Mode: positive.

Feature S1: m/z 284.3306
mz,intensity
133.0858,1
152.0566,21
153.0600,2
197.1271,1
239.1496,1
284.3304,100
Unknown. Elutes at 208 s.

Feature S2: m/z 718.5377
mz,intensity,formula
81.0700,19,C6H9+
83.0857,13,C6H11+
85.1013,9,C6H13+
95.0855,28,C7H11+
97.1012,12,C7H13+
109.1012,14,C8H13+
121.1011,4,
123.1166,4,
577.5188,100,C37H69O4+
578.5214,43,
Lipid: PE 34:1 (C39H76NO8P, [M+H]+). Sum composition; the individual chains are not resolved. Elutes at 217 s.

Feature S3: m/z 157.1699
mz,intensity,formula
85.1013,3,
86.0964,32,C5H12N+ (C4H9N lost)
98.0964,14,C6H12N+ (C3H9N lost)
101.1074,9,C5H13N2+ (C4H8 lost)
102.0548,11,
112.1120,100,C7H14N+ (C2H7N lost)
114.0913,9,
130.1223,3,
141.1386,7,C8H17N2+ (CH4 lost)
157.1700,96,C9H21N2+ precursor
Ion formula C9H21N2+; adduct and structure open. Estimated probability 0.98. Elutes at 206 s.

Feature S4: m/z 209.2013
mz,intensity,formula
97.0761,5,C5H9N2+
98.0964,6,C6H12N+
100.1121,11,C6H14N+
111.0917,3,
122.0965,4,C8H12N+ (C5H13N lost)
124.1117,5,C8H14N+ (C5H11N lost)
125.1076,14,C7H13N2+ (C6H12 lost)
139.1228,100,C8H15N2+ (C5H10 lost)
167.1542,81,C10H19N2+ (C3H6 lost)
209.2009,89,C13H25N2+ precursor
Ion formula C13H25N2+; adduct and structure open. Estimated probability 0.99. Elutes at 211 s.

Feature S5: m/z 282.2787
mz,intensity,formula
81.0701,5,C6H9+
83.0856,4,C6H11+
85.1013,5,C6H13+
95.0856,5,C7H11+
121.1012,4,C9H13+
242.2839,32,
252.2675,11,C17H34N+ (CH2O lost)
253.2725,5,
264.2689,11,C18H34N+ (H2O lost)
282.2776,100,C18H36NO+ precursor
Ion formula C18H36NO+; adduct and structure open. Estimated probability 1.00. Elutes at 213 s.

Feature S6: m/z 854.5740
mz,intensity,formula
81.0700,8,C6H9+
83.0856,9,C6H11+
95.0855,11,C7H11+
97.1015,9,C7H13+
109.1012,11,C8H13+
131.9820,5,
427.7608,5,
577.5182,100,C37H69O4+
578.5197,43,
775.5598,5,
PI 34:1, C43H81O13P, [M+NH4]+; phosphatidylinositol by its class-specific fragments. Only the total of carbons and double bonds is known. Elutes at 212 s.

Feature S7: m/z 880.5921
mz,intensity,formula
81.0701,25,C6H9+
85.1011,8,C6H13+
95.0855,16,C7H11+
97.1010,7,C7H13+
109.1012,8,C8H13+
123.1159,5,C9H15+
603.5349,100,C39H71O4+
604.5374,41,
785.4456,4,
PI 36:2, C45H83O13P, [M+NH4]+; phosphatidylinositol by its class-specific fragments. Elutes at 206 s.

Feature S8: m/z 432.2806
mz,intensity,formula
89.0597,100,C4H9O2+
119.0854,24,C9H11+
133.0857,54,C6H13O3+
135.0805,5,C9H11O+
142.0291,6,
292.0815,6,
415.2547,8,C18H39O10+ (NH3 lost)
[M+NH4]+ of C18H38O10: Nonaethylene glycol, OCCOCCOCCOCCOCCOCCOCCOCCOCCO, or an isomer much like it. Likely class: Organooxygen compounds. Estimated probability 0.92. Elutes at 208 s.
Structure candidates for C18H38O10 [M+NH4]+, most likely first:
Nonaethylene glycol, OCCOCCOCCOCCOCCOCCOCCOCCOCCO: 45%
something else: 55%

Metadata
Species: Homo sapiens
MS platform: Q Exactive
Method: HILIC positive DDA Q Exactive
Material: sputum
Clinical group: cystic fibrosis
Treatment: tobramycin
Extract: methanol, then water/methanol 4:1
Title: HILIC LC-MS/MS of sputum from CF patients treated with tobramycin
